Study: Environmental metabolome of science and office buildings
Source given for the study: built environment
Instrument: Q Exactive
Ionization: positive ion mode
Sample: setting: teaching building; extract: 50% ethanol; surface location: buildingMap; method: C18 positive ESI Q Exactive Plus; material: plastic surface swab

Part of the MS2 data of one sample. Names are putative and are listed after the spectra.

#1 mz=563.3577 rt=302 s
Main peaks (> 25 %): [563.360 [precursor]]
Other peaks (≤ 25 %): [59.049 [C3H7O+], 81.070 [C6H9+], 83.086 [C6H11+], 95.086 [C7H11+], 97.101 [C7H13+], 99.044 [C5H7O2+], 107.085 [C8H11+], 109.065 [C7H9O+], 123.080 [C8H11O+], 125.096, 143.070 [C7H11O3+], 189.112 [C9H17O4+], 199.096 [C10H15O4+], 213.112 [C11H17O4+], 227.127 [C12H19O4+], 245.137 [C12H21O5+], 387.197]
#2 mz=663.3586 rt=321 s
Main peaks (> 25 %): [97.101 [C7H13+], 125.096, 189.112 [C9H17O4+], 227.127 [C12H19O4+], 415.232 [C21H35O8+], 475.253 [C23H39O10+]]
Other peaks (≤ 25 %): [83.085 [C6H11+], 107.085 [C8H11+], 121.101 [C9H13+], 149.096 [C10H13O+], 167.107 [C10H15O2+], 213.112 [C11H17O4+], 245.138 [C12H21O5+], 251.127 [C14H19O4+], 397.222 [C21H33O7+], 439.231 [C23H35O8+], 457.243 [C23H37O9+], 627.337 [C32H51O12+]]
#3 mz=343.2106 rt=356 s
Main peaks (> 25 %): [55.055 [C4H7+], 57.070 [C4H9+], 67.054 [C5H7+], 81.070 [C6H9+], 83.085 [C6H11+], 95.085 [C7H11+], 97.101 [C7H13+], 105.034 [C7H5O+], 107.086 [C8H11+], 109.101 [C8H13+], 125.096, 127.112 [C8H15O+], 137.096 [C9H13O+], 155.106 [C9H15O2+], 163.075 [C10H11O2+], 189.112 [C9H17O4+], 325.201 [C18H29O5+]]
Other peaks (≤ 25 %): [93.070 [C7H9+]]
#4 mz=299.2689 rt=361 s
Main peaks (> 25 %): [99.092 [C5H11N2+], 100.076 [C5H10NO+], 104.071 [C4H10NO2+], 240.232 [C15H30NO+]]
Other peaks (≤ 25 %): [57.070 [C4H9+], 58.065 [C3H8N+], 69.070 [C5H9+], 71.086 [C5H11+], 76.039 [C2H6NO2+], 81.070 [C6H9+], 83.085 [C6H11+], 85.101 [C6H13+], 95.085 [C7H11+], 109.101 [C8H13+], 117.102 [C5H13N2O+], 254.247 [C16H32NO+], 271.274 [C16H35N2O+], 299.268 [precursor]]
#5 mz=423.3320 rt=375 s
Main peaks (> 25 %): [57.070 [C4H9+], 71.086 [C5H11+], 85.101 [C6H13+], 89.060 [C4H9O2+], 133.086 [C6H13O3+]]
Other peaks (≤ 25 %): [55.054, 59.049 [C3H7O+], 69.070 [C5H9+], 81.070 [C6H9+], 83.085 [C6H11+], 95.085 [C7H11+], 99.117 [C7H15+], 109.101 [C8H13+], 130.086, 141.164 [C10H21+], 177.112 [C8H17O4+], 283.175 [C12H27O7+], 423.329 [precursor]]
#6 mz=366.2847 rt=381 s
Main peaks (> 25 %): [57.070 [C4H9+], 59.049 [C3H7O+], 71.086 [C5H11+], 83.085 [C6H11+], 85.101 [C6H13+], 87.044 [C4H7O2+], 89.060 [C4H9O2+], 103.039 [C4H7O3+], 103.075 [C5H11O2+], 147.102 [C7H15O3+], 163.096 [C7H15O4+], 191.091 [C8H15O5+], 209.102 [C8H17O6+], 349.259 [C18H37O6+]]
Other peaks (≤ 25 %): [77.060 [C3H9O2+], 81.070 [C6H9+], 95.085 [C7H11+], 109.101 [C8H13+]]
#7 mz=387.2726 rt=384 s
Main peaks (> 25 %): [83.085 [C6H11+], 97.101 [C7H13+], 125.096, 189.112 [C9H17O4+], 203.127 [C10H19O4+], 217.143 [C11H21O4+], 345.179]
Other peaks (≤ 25 %): [55.054 [C4H7+], 59.049, 67.054 [C5H7+], 69.070 [C5H9+], 81.070 [C6H9+], 95.086 [C7H11+], 107.085 [C8H11+], 121.101 [C9H13+], 135.117 [C10H15+], 139.112 [C9H15O+], 269.247]
#8 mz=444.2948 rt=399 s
Main peaks (> 25 %): [95.085 [C7H11+], 107.085 [C8H11+], 125.096, 143.107 [C8H15O2+]]
Other peaks (≤ 25 %): [57.070 [C4H9+], 71.086 [C5H11+], 81.070 [C6H9+], 83.085 [C6H11+], 93.070 [C7H9+], 95.049 [C6H7O+], 97.101 [C7H13+], 109.101 [C8H13+], 121.101 [C9H13+], 163.112 [C11H15O+], 201.148 [C11H21O3+], 211.169 [C13H23O2+], 227.127 [C12H19O4+], 409.258 [C23H37O6+]]
#9 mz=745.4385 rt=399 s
Main peaks (> 25 %): [97.101 [C7H13+], 107.085 [C8H11+], 125.096, 189.112 [C9H17O4+], 227.128 [C12H19O4+], 745.428 [precursor]]
Other peaks (≤ 25 %): [55.055 [C4H7+], 59.049 [C3H7O+], 67.054 [C5H7+], 81.070 [C6H9+], 83.085 [C6H11+], 93.070 [C7H9+], 95.085 [C7H11+], 109.101 [C8H13+], 153.091 [C9H13O2+], 245.138 [C12H21O5+], 397.222 [C21H33O7+], 539.323]
#10 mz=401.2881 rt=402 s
Main peaks (> 25 %): [57.070 [C4H9+], 69.070 [C5H9+], 81.070 [C6H9+], 83.085 [C6H11+], 89.060, 95.086 [C7H11+], 97.101 [C7H13+], 121.065 [C8H9O+], 121.101 [C9H13+], 125.096, 135.117 [C10H15+], 139.112 [C9H15O+], 189.112 [C9H17O4+], 203.127 [C10H19O4+], 217.143 [C11H21O4+], 226.216, 271.153 [C14H23O5+], 311.294 [C20H39O2+]]
#11 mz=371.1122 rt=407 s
Main peaks (> 25 %): [57.070 [C4H9+], 105.033 [C7H5O+], 125.096, 163.075 [C10H11O2+]]
Other peaks (≤ 25 %): [55.055 [C4H7+], 67.054 [C5H7+], 73.028 [C3H5O2+], 81.070 [C6H9+], 83.085 [C6H11+], 95.085 [C7H11+], 97.101, 106.037, 107.085 [C8H11+], 109.101 [C8H13+], 127.112, 164.078, 189.112, 227.127]
#12 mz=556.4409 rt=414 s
Main peaks (> 25 %): [57.070 [C4H9+], 59.049, 71.086 [C5H11+], 85.101 [C6H13+], 89.060 [C4H9O2+], 133.086 [C6H13O3+], 177.112 [C8H17O4+]]
Other peaks (≤ 25 %): [87.044 [C4H7O2+], 97.101 [C7H13+], 99.117 [C7H15+], 117.091 [C6H13O2+], 123.080, 125.096, 173.153, 189.112, 227.127, 371.227 [C16H35O9+], 539.415 [C28H59O9+]]

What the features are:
1 (563.3577): Formula only (level 4): ion C32H51O8+; adduct uncertain.
2 (663.3586): Ion formula probably C32H55O14+. Estimated probability 0.89.
3 (343.2106): The ion is C18H31O6+.
4 (299.2689): Ion formula probably C17H35N2O2+. Estimated probability 0.84.
Possible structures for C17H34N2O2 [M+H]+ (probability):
- N-(5-amino-5-oxopentyl)dodecanamide, CCCCCCCCCCCC(=O)NCCCCC(N)=O: 0.16
- CCCCCCCCCCCC(=O)NCCCNC(C)=O (in silico): 0.06
- something else: 0.78
5 (423.3320): The ion is C22H47O7+.
6 (366.2847): Likely formula C18H36O6 ([M+NH4]+, ion C18H40NO6+). Estimated probability 0.96.
Possible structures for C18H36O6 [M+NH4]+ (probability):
- 2-[2-[2-(2-decoxyethoxy)ethoxy]ethoxy]acetic acid, CCCCCCCCCCOCCOCCOCCOCC(=O)O: 0.44
- something else: 0.56
7 (387.2726): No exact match. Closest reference: 16-hydroxypalmitic acid, O=C(O)CCCCCCCCCCCCCCCO ([M+H-H2O]+ 255.2319), shifted by +132.0423 (+C5H8O4). 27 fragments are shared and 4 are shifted. That gives C21H39O6+. The link is tentative.
8 (444.2948): Likely formula C23H38O7 ([M+NH4]+, ion C23H42NO7+). Estimated probability 0.94.
9 (745.4385): Likely formula C38H64O14 ([M+H]+, ion C38H65O14+). Estimated probability 0.95.
10 (401.2881): Level 4: C22H41O6+.
11 (371.1122): Level 4: C20H19O7+.
12 (556.4409): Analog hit: Polidocanol | CCCCCCCCCCCCOCCOCCOCCOCCOCCOCCOCCOCCOCCO | [M+NH4]+ | delta -44.0262 | -C2H4O. (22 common, 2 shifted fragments) So [M+NH4]+ of C28H58O9. The scaffold is a hypothesis.
